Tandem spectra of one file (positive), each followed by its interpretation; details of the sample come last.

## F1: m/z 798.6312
INTENSE (>33%)	798.621
MODERATE (8-33%)	184.073 [C5H15NO4P+]; 787.600
FAINT (<8%)	786.596; 788.606; 185.076; 750.509; 749.509; 627.529; 625.516; 626.517; 196.072; 186.079; 751.511
What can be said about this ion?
Lipid: PC O-38:3 (C46H88NO7P, [M+H]+). Observed at 7.1 min.

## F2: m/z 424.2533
INTENSE (>33%)	182.978 [C4H7O4S2+]; 407.226 [C20H39O4S2+ loss of NH3]; 136.973 [C3H5O2S2+]; 164.967 [C4H5O3S2+]; 295.102 [C12H23O4S2+]
MODERATE (8-33%)	239.150; 100.114; 108.976
FAINT (<8%)	364.194; 71.086 [C5H11+]; 407.332; 78.967; 57.072; 133.088; 149.018; 407.350
What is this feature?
C20H42NO4S2+; most likely C20H38O4S2 as [M+NH4]+. No structure assigned. Observed at 4.1 min.
Candidates for C20H38O4S2 [M+NH4]+, with the chance of each: CCCCC(CC)COC(=O)CSSCC(=O)OCC(CC)CCCC: 0.29; CC(C)CCCCCOC(=O)CSSCC(=O)OCCCCCC(C)C: 0.14; octyl 2-[(2-octoxy-2-oxoethyl)disulfanyl]acetate, CCCCCCCCOC(=O)CSSCC(=O)OCCCCCCCC: 0.07; CCCCC(C)CCOC(=O)CSSCC(=O)OCCC(C)CCCC: 0.04; CC(C)CCC(C)COC(=O)CSSCC(=O)OCC(C)CCC(C)C: 0.03; something else: 0.43

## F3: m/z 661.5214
INTENSE (>33%)	520.508 [C34H66NO2+]; 661.525 [C36H74N2O6P+ precursor]; 502.495
MODERATE (8-33%)	643.510; 264.267 [C18H34N+]
FAINT (<8%)	600.482; 280.264 [C18H34NO+]
What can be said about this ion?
Lipid PE-Cer 34:1;O2 (C36H73N2O6P, [M+H]+); chains and positions are not fixed. Observed at 6.0 min.

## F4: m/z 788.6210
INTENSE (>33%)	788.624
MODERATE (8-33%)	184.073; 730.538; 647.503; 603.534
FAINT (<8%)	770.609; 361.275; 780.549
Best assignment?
No confident match or formula. Observed at 6.0 min.

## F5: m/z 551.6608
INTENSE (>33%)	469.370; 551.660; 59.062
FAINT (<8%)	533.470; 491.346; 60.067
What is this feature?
No annotation. Observed at 5.5 min.

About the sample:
Source: Homo sapiens
Study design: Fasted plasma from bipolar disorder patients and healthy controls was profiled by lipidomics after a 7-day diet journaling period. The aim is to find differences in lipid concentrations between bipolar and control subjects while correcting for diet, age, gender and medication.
Run details: method: positive mode QTOF; material: fasted plasma; clinical group: bipolar disorder (type I)
Dataset: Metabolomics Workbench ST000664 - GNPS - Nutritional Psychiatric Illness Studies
